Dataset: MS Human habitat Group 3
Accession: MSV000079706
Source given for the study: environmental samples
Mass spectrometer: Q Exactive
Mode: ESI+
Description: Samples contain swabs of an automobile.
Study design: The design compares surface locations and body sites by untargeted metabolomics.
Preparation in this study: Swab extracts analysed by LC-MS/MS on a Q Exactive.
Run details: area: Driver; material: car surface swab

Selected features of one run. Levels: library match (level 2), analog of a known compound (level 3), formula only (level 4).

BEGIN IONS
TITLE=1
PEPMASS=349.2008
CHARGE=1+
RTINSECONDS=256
81.0705 94 C6H9+
93.0704 125 C7H9+
95.0860 139 C7H11+
101.0238 99 C4H5O3+
107.0858 132 C8H11+
109.1015 131 C8H13+
119.0856 116 C9H11+
121.1014 102 C9H13+
131.0855 88 C10H11+
133.1013 99 C10H13+
135.0805 336 C9H11O+
145.1012 89 C11H13+
147.1169 98 C11H15+
149.0961 250 C10H13O+
157.1011 91 C12H13+
163.1116 84 C11H15O+
171.1168 91 C13H15+
175.1116 96 C12H15O+
187.1482 140 C14H19+
213.1637 337 C16H21+
231.1742 999 C16H23O+
232.1776 213
285.1848 91 C19H25O2+ (loss of CH2O2 + H2O)
287.2000 146 C19H27O2+ (loss of CH2O3)
303.1949 125 C19H27O3+ (loss of CH2O2)
331.1894 83 C20H27O4+ (loss of H2O)
333.2054 97
349.1996 474 precursor
END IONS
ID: Ion formula C20H29O5+; adduct and structure open. Estimated probability 1.00.

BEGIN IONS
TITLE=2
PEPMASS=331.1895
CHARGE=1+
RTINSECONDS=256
81.0705 97 C6H9+
93.0703 92 C7H9+
95.0860 142 C7H11+
107.0858 138 C8H11+
109.1015 152 C8H13+
133.1013 136 C10H13+
137.0598 115 C8H9O2+
145.1030 98
147.0805 94 C10H11O+
147.1170 82 C11H15+
149.0597 103 C9H9O2+
149.0962 89 C10H13O+
159.1166 82 C12H15+
167.0722 118
187.1114 105 C13H15O+
195.1171 84 C15H15+
203.1067 254 C13H15O2+
227.1429 110 C16H19O+
251.1793 255 C19H23+ (loss of CH4O4)
267.1740 151 C19H23O+ (loss of CH2O2 + H2O)
269.1894 205 C19H25O+ (loss of CH2O3)
285.1847 263 C19H25O2+ (loss of CH2O2)
287.2002 524 C19H27O2+ (loss of CO2)
297.1844 280
298.1880 100
313.1795 204 C20H25O3+ (loss of H2O)
315.1946 215
331.1888 999 precursor
END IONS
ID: Ion formula C20H27O4+; adduct and structure open. Estimated probability 0.98.

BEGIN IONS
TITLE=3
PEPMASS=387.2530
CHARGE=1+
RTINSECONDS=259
81.0705 118 C6H9+
95.0860 134 C7H11+
97.1016 60 C7H13+
105.0702 56 C8H9+
109.1015 222 C8H13+
117.0701 90 C9H9+
123.1170 374 C9H15+
131.0856 121 C10H11+
133.1012 165 C10H13+
143.0855 67 C11H11+
145.1011 82 C11H13+
147.1168 108 C11H15+
157.1012 76 C12H13+
159.1168 197 C12H15+
160.1202 55
161.1326 147 C12H17+
171.1168 76 C13H15+
173.1325 215 C13H17+
174.1358 58
185.1326 94 C14H17+
187.1481 140 C14H19+
199.1481 287 C15H19+
200.1515 63
213.1637 204 C16H21+
227.1792 96 C17H23+
269.2262 999 C20H29+
270.2295 264
387.2531 153 precursor
END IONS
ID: Best ion formula, uncertain: C24H35O4+. Estimated probability 0.79.

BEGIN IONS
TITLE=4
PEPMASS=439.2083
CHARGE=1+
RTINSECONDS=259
93.0704 12
95.0860 25 C7H11+
109.1015 23
121.1013 12
125.0963 14
133.1012 14
141.0159 15
149.0960 14
159.1167 14
173.1325 28 C13H17+
211.0944 13
267.2098 13
269.2304 15
285.2249 12
287.2411 21
321.1870 18
339.1987 15
405.2031 27
421.1198 17
421.1442 22
421.1983 605 C24H30NaO5+ (loss of H2O)
422.2014 199
423.2098 50
439.2084 999 precursor
END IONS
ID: C24H32NaO6+; most likely C24H32O6 as [M+Na]+. No structure assigned. Estimated probability 0.94.

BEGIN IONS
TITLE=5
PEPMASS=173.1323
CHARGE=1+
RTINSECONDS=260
81.0704 27
87.0445 25
91.0545 33
100.1123 33
105.0703 31
109.1013 25
117.0700 36
119.0854 38
122.0192 27
129.0703 21
131.0856 999 C10H11+ (loss of C3H6)
132.0889 98
133.1011 34
145.1012 32
150.0143 37
173.1324 995 precursor
END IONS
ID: Ion formula C13H17+; adduct and structure open. Estimated probability 0.99.

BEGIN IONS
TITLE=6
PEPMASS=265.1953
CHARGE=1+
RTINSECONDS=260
81.0705 67 C6H9+
95.0860 677 C7H11+
96.0893 48
99.0444 35
109.1015 155 C8H13+
129.0699 38
143.0855 70 C11H11+
155.0854 52 C12H11+
157.1012 172 C12H13+
159.1169 57 C12H15+
169.1011 296 C13H13+ (loss of C7H12)
170.1045 49
171.1168 211 C13H15+ (loss of C7H10)
173.1324 40
181.1011 98 C14H13+ (loss of C6H12)
183.1168 127 C14H15+ (loss of C6H10)
185.1326 54 C14H17+ (loss of C6H8)
195.1168 999 C15H15+ (loss of C5H10)
196.1201 190
197.1328 65 C15H17+ (loss of C5H8)
206.1537 113
209.1326 169 C16H17+ (loss of C4H8)
211.1482 37
223.1485 129 C17H19+ (loss of C3H6)
224.1647 38
225.1639 67 C17H21+ (loss of C3H4)
231.1379 51
265.1951 562 precursor
END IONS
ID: Ion formula C20H25+; adduct and structure open. Estimated probability 1.00.
Ranked candidates for C20H28O2 [M+H-2H2O]+: C=C(C)c1ccc2c(c1)C(O)CC1C(C)(CO)CCCC21C (13%) | something else (87%)

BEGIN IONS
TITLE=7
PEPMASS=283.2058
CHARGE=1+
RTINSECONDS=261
81.0705 204 C6H9+
95.0860 403 C7H11+
109.1015 204 C8H13+
129.0700 158 C10H9+
131.0856 176 C10H11+
143.0856 179 C11H11+
145.1012 139 C11H13+
149.0962 134 C10H13O+
157.1012 819 C12H13+
158.1047 127
159.1168 239 C12H15+
169.1010 231 C13H13+
171.1168 615 C13H15+
173.1327 181 C13H17+
175.1115 132 C12H15O+
183.1168 355 C14H15+
185.1324 252 C14H17+ (loss of C6H10O)
187.1118 307 C13H15O+ (loss of C7H12)
189.1274 250 C13H17O+ (loss of C7H10)
195.1171 169 C15H15+ (loss of C5H12O)
201.1270 136 C14H17O+ (loss of C6H10)
209.1326 228 C16H17+ (loss of C4H10O)
211.1481 153 C16H19+ (loss of C4H8O)
223.1486 149 C17H19+ (loss of C3H8O)
225.1634 135 C17H21+ (loss of C3H6O)
265.1962 282 C20H25+ (loss of H2O)
267.2143 122
283.2056 999 precursor
END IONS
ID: Ion formula C20H27O+; adduct and structure open. Estimated probability 1.00.

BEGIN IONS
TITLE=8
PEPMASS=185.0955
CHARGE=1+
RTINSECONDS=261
79.0555 30
81.0712 37
83.0862 57
84.9602 91
88.0221 58
93.0712 39
95.0869 36
97.0663 28
107.0859 46
115.0557 35
117.0701 67 C9H9+ (loss of C4H4O)
123.0820 34
123.1183 31
125.0598 42
125.0978 33
128.0621 53 C10H8+•
129.0700 398 C10H9+ (loss of C3H4O)
130.0734 53
131.0873 30
141.0718 28
142.0778 145 C11H10+•
143.0857 89 C11H11+ (loss of C2H2O)
145.1011 66
153.0565 63
157.1012 138 C12H13+ (loss of CO)
159.1186 28
163.9425 25
185.0960 999 precursor
END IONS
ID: Ion formula C13H13O+; adduct and structure open. Possibly formed in the source. Estimated probability 0.93.

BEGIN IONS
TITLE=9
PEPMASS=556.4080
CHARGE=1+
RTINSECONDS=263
81.0705 33
87.0447 44 C4H7O2+
87.0810 27
89.0602 62 C4H9O2+
93.0703 24
95.0496 24
95.0860 37
97.0652 206 C6H9O+
99.0445 29
99.0808 63 C6H11O+
101.0601 51 C5H9O2+
101.0966 33
107.0859 40 C8H11+
109.0650 25
109.1015 27
115.0757 999 C6H11O2+
116.0789 72
117.0913 438 C6H13O2+
118.0959 25
123.0805 27
125.0962 66 C8H13O+
133.0859 39
143.1082 32
153.0908 23
173.1195 50
175.1329 169 C9H19O3+
233.1745 73 C12H25O4+
447.3463 34
END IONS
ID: C27H58NO10+; most likely C27H54O10 as [M+NH4]+. No structure assigned. Estimated probability 0.94.

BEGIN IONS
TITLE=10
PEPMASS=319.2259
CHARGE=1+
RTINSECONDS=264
81.0705 124 C6H9+
95.0860 186 C7H11+
105.0703 178 C8H9+
107.0859 170 C8H11+
109.1015 374 C8H13+
119.0858 129 C9H11+
121.1014 180 C9H13+
123.1169 129 C9H15+
131.0856 280 C10H11+
133.1012 999 C10H13+
134.1046 144
135.1169 127 C10H15+
147.1169 394 C11H15+
159.1168 200 C12H15+
161.1326 111 C12H17+
173.1325 956 C13H17+
174.1359 167
185.1324 174 C14H17+
193.1222 161 C12H17O2+
199.1482 163 C15H19+
201.1638 150 C15H21+
213.1637 108 C16H21+
255.2105 510 C19H27+ (loss of CH2O2 + H2O)
256.2141 139
273.2209 716 C19H29O+ (loss of CH2O2)
274.2243 196
301.2153 303 C20H29O2+ (loss of H2O)
319.2256 301 precursor
END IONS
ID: Ion formula C20H31O3+; adduct and structure open. Class: Prenol lipids. Estimated probability 1.00.

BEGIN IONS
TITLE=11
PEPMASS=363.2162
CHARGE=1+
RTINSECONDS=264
81.0704 141 C6H9+
93.0703 152 C7H9+
95.0860 237 C7H11+
101.0237 160 C4H5O3+
107.0859 258 C8H11+
109.0651 132 C7H9O+
109.1015 198 C8H13+
111.1171 122 C8H15+
119.0858 101 C9H11+
121.1013 198 C9H13+
123.0806 339 C8H11O+
123.1170 157 C9H15+
131.0855 115 C10H11+
133.1013 106 C10H13+
135.0805 740 C9H11O+
135.1168 252 C10H15+
145.1011 128 C11H13+
147.1169 103 C11H15+
149.0961 823 C10H13O+
150.0994 105
163.1116 166 C11H15O+
171.1167 119 C13H15+
187.1482 121 C14H19+
199.1480 102 C15H19+
227.1793 447 C17H23+
245.1899 999 C17H25O+
246.1932 226
363.2158 339 precursor
END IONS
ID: C21H31O5+; most likely C21H30O5 as [M+H]+. No structure assigned. Estimated probability 0.98.
Ranked candidates for C21H30O5 [M+H]+: CC1(COC(=O)CCC(=O)O)CCCC2(C)C3CCC(=O)C=C3CCC12 (12%) | C=CC1CCC23CCC(=O)C2C(C(C)CC3)C(OC(=O)COC(C)=O)C1 (6%) | something else (82%)

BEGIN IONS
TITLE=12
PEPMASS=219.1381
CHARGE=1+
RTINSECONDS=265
81.0705 31 C6H9+
93.0704 13 C7H9+
95.0860 15 C7H11+
105.0702 22 C8H9+
107.0859 28 C8H11+
109.0651 24 C7H9O+
109.1014 13 C8H13+
119.0857 28 C9H11+
121.0649 17 C8H9O+ (loss of C6H10O)
121.1014 16 C9H13+ (loss of C5H6O2)
131.0856 21 C10H11+ (loss of C4H8O2)
133.1012 26 C10H13+ (loss of C4H6O2)
135.0805 26 C9H11O+ (loss of C5H8O)
135.1172 12 C10H15+ (loss of C4H4O2)
145.1014 16 C11H13+ (loss of C3H6O2)
159.1175 12 C12H15+ (loss of C2H4O2)
161.0961 12 C11H13O+ (loss of C3H6O)
161.1324 16 C12H17+ (loss of C2H2O2)
163.0752 127 C10H11O2+ (loss of C4H8)
164.0815 18
173.1325 42 C13H17+ (loss of CH2O2)
177.0916 13 C11H13O2+ (loss of C3H6)
177.1275 24 C12H17O+ (loss of C2H2O)
189.0913 16 C12H13O2+ (loss of C2H6)
191.1426 18 C13H19O+ (loss of CO)
201.1272 13 C14H17O+ (loss of H2O)
205.1223 21 C13H17O2+ (loss of CH2)
219.1379 999 precursor
END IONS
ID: Ion formula C14H19O2+; adduct and structure open. Estimated probability 0.99.

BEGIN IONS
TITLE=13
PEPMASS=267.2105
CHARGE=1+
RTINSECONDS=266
81.0705 150 C6H9+
93.0704 72 C7H9+
95.0860 999 C7H11+
96.0893 97
107.0859 103 C8H11+
109.1015 187 C8H13+
117.0702 75 C9H9+
119.0857 80 C9H11+
121.1014 102 C9H13+
131.0856 124 C10H11+
133.1011 83 C10H13+
135.1167 79 C10H15+
143.0855 94 C11H11+
145.1012 79 C11H13+
155.0854 196 C12H11+
159.1168 286 C12H15+
169.1009 188 C13H13+ (loss of C7H14)
171.1167 438 C13H15+ (loss of C7H12)
173.1324 396 C13H17+ (loss of C7H10)
183.1168 169 C14H15+ (loss of C6H12)
185.1324 172 C14H17+ (loss of C6H10)
197.0959 77
197.1323 258 C15H17+ (loss of C5H10)
211.1479 282 C16H19+ (loss of C4H8)
223.1307 153
225.1635 419 C17H21+ (loss of C3H6)
226.1670 94
267.2107 901 precursor
END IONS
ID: Ion formula C20H27+; adduct and structure open. Estimated probability 1.00.

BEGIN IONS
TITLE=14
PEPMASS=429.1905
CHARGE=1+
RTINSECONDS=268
79.0548 32
81.0705 60 C6H9+
83.0498 41 C5H7O+
93.0703 55 C7H9+
95.0861 49 C7H11+
97.0654 31
97.1017 48 C7H13+
99.0445 64 C5H7O2+
105.0701 59 C8H9+
107.0858 80 C8H11+
109.0652 39
109.1016 42 C8H13+
111.0445 36
119.0857 145 C9H11+
121.1014 34
123.0807 55 C8H11O+
123.1170 41 C9H15+
125.0962 85 C8H13O+
129.0562 38
133.0649 999 C9H9O+
133.1026 34
134.0683 107
143.1071 35
163.1116 40 C11H15O+
189.1145 59
227.1272 64 C12H19O4+
245.1421 35
413.2543 42
END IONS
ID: Ion formula C24H29O7+; adduct and structure open. Estimated probability 0.93.

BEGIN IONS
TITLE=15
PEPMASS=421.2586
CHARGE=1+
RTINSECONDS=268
81.0704 83 C6H9+
93.0703 69 C7H9+
95.0860 92 C7H11+
101.0237 125 C4H5O3+
109.1015 110 C8H13+
119.0857 80 C9H11+
121.1014 96 C9H13+
123.1170 231 C9H15+
133.1012 64 C10H13+
147.0804 92 C10H11O+
147.1168 100 C11H15+
149.0961 609 C10H13O+
150.0995 77
163.1118 64 C11H15O+
165.0909 72 C10H13O2+
175.1117 173 C12H15O+
189.1273 153 C13H17O+
193.1222 70 C12H17O2+
215.1795 76 C16H23+
257.2261 106 C19H29+
267.2104 165 C20H27+
285.2210 999 C20H29O+
286.2242 265
303.2315 619 C20H31O2+
304.2348 167
403.2477 189 C24H35O5+ (loss of H2O)
404.2511 65
421.2580 129 precursor
END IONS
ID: Best ion formula, uncertain: C24H37O6+. Estimated probability 0.88.

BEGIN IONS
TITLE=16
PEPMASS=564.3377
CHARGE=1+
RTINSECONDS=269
83.0861 447 C6H11+
89.0602 203 C4H9O2+
97.1017 506 C7H13+
107.0858 240 C8H11+
111.0808 305 C7H11O+
125.0962 761 C8H13O+
129.0912 182 C7H13O2+
143.0703 334 C7H11O3+
157.0859 155 C8H13O3+
171.1016 142 C9H15O3+
175.0965 368 C8H15O4+
189.1120 727 C9H17O4+
199.0965 210 C10H15O4+
213.1152 420 C14H15NO+•
227.1276 999 C12H19O4+
228.1311 164
231.1222 187 C11H19O5+
245.1381 548 C12H21O5+
341.1953 314 C18H29O6+
355.2112 197 C19H31O6+
359.2068 322 C18H31O7+
369.2289 293 C20H33O6+
373.2221 228 C19H33O7+
387.2047 202
387.2446 294
401.2167 189 C20H33O8+
511.2892 354 C27H43O9+ (loss of 2 H2O + NH3)
529.3007 414 C27H45O10+ (loss of H2O + NH3)
END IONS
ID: Ion formula C27H50NO11+; adduct and structure open. Estimated probability 1.00.

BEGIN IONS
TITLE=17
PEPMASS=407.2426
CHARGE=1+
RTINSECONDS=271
81.0705 337 C6H9+
93.0705 155 C7H9+
95.0860 234 C7H11+
97.0653 178 C6H9O+
99.0445 99 C5H7O2+
99.0809 554 C6H11O+
101.0966 155 C6H13O+
105.0703 108 C8H9+
107.0859 222 C8H11+
109.1016 168 C8H13+
115.0757 599 C6H11O2+
117.0912 280 C6H13O2+
119.0857 128 C9H11+
121.1013 168 C9H13+
123.0807 117 C8H11O+
125.0962 109 C8H13O+
127.0757 156 C7H11O2+
133.1011 117 C10H13+
135.1168 114 C10H15+
157.1223 999 C9H17O2+
158.1260 119
173.1328 121 C13H17+
185.1325 107 C14H17+
203.1431 216 C14H19O+
271.2055 388 C19H27O+
289.2155 297 C19H29O2+
389.2321 283 C23H33O5+ (loss of H2O)
407.2447 354 precursor
END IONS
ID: C23H35O6+; most likely C23H34O6 as [M+H]+. No structure assigned. Estimated probability 0.84.

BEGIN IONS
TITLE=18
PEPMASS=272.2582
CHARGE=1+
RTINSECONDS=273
81.0705 19 C6H9+
85.1017 15 C6H13+
93.0705 11 C7H9+
95.0859 21 C7H11+
104.0710 217 C4H10NO2+
107.0859 14 C8H11+
109.1015 23 C8H13+
121.1013 19 C9H13+
123.1171 15 C9H15+
125.0962 12 C8H13O+
131.0856 16
133.1013 19 C10H13+
135.1168 15 C10H15+
145.1011 11
147.1166 20 C11H15+
149.0961 26
149.1322 11 C11H17+
151.1117 11
159.1167 13
161.1344 11
171.1169 10
173.1325 21
185.1324 13
199.1482 14
254.2477 49 C16H32NO+ (loss of H2O)
255.2106 89
256.2138 17
272.2582 999 precursor
END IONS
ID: Ion formula C16H34NO2+; adduct and structure open. Estimated probability 1.00.
Ranked candidates: 2-(Dodecyldimethylammonio)acetate, CCCCCCCCCCCC[N+](C)(C)CC(=O)[O-] as [M+H]+ (17%) | Dodecyl methacrylate, C=C(C)C(=O)OCCCCCCCCCCCC as [M+NH4]+ (5%) | something else (78%)

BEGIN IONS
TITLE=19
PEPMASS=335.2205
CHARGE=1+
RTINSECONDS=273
81.0704 133
93.0703 148
95.0860 194
107.0859 214 C8H11+
109.1015 227 C8H13+
119.0857 173 C9H11+
121.1013 350 C9H13+
123.0806 134 C8H11O+
123.1169 169 C9H15+
125.0963 180 C8H13O+
133.1013 141 C10H13+
135.1169 162 C10H15+
145.1012 340 C11H13+
147.1168 407 C11H15+
159.1167 173 C12H15+
161.1324 135 C12H17+
163.1117 417 C11H15O+
173.1323 136 C13H17+
181.1222 272
243.2105 277 C18H27+ (loss of C2H4O4)
253.1951 350 C19H25+ (loss of CH6O4)
271.2054 842 C19H27O+ (loss of CH2O2 + H2O)
272.2087 242
289.2157 488 C19H29O2+ (loss of CH2O2)
299.2001 248 C20H27O2+ (loss of 2 H2O)
317.2107 476 C20H29O3+ (loss of H2O)
318.2141 138
335.2194 999 precursor
END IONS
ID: [M+H]+ of C20H30O4; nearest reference CC12CCCC(C)(C(=O)O)C1CCC1(CC(C)(C=C)CC1O)C2=O, or a close isomer.

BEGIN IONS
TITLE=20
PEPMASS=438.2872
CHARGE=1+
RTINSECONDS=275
81.0705 111 C6H9+
93.0704 103 C7H9+
95.0860 227 C7H11+
107.0858 140 C8H11+
109.1016 163 C8H13+
121.1013 139 C9H13+
133.1012 113 C10H13+
135.1169 199 C10H15+
145.1011 109 C11H13+
147.1169 139 C11H15+
149.0962 165 C10H13O+
159.1168 188 C12H15+
161.1325 150 C12H17+
171.1166 133 C13H15+
173.1326 112 C13H17+
175.1118 155 C12H15O+
187.1481 120 C14H19+
189.1273 222 C13H17O+
213.1637 130 C16H21+
215.1792 123 C16H23+
225.1636 108 C17H21+
257.2260 143 C19H29+
267.2105 386
285.2211 999 C20H29O+
286.2242 282
303.2312 178 C20H31O2+
403.2479 388 C24H35O5+ (loss of H2O + NH3)
404.2513 121
END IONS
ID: C24H40NO6+; most likely C24H36O6 as [M+NH4]+. No structure assigned. Estimated probability 0.93.

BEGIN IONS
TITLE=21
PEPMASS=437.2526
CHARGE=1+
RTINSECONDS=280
81.0705 185 C6H9+
95.0860 269 C7H11+
107.0860 176 C8H11+
109.1016 230 C8H13+
119.0858 170 C9H11+
121.1014 241 C9H13+
135.1169 199 C10H15+
138.0676 504 C8H10O2+•
145.1012 182 C11H13+
147.1168 201 C11H15+
159.1169 220 C12H15+
161.1324 311 C12H17+
173.1326 236 C13H17+
187.1482 386 C14H19+
189.1274 244 C13H17O+
213.1638 192 C16H21+
255.2106 261 C19H27+
259.1732 183
265.1952 198
267.2106 250 C20H27+
273.2210 188 C19H29O+
283.2056 341 C20H27O+
285.2209 508 C20H29O+
301.2160 999 C20H29O2+
302.2193 269
303.2362 166
319.2262 215 C20H31O3+
403.2484 225
END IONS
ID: Best ion formula, uncertain: C24H37O7+. Estimated probability 0.86.

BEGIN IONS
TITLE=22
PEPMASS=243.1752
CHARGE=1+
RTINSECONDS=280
81.0704 34
83.0861 49 C6H11+
95.0860 36
97.1016 39
107.0494 35
109.1015 40 C8H13+
123.1170 36
133.0649 255 C9H9O+
134.0681 30
147.0805 999 C10H11O+ (loss of C7H12)
148.0837 115
159.0805 185 C11H11O+ (loss of C6H12)
160.0840 29
161.0961 74 C11H13O+ (loss of C6H10)
173.0964 25
187.1119 42 C13H15O+ (loss of C4H8)
243.1744 131 precursor
END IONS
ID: Ion formula C17H23O+; adduct and structure open. Estimated probability 1.00.
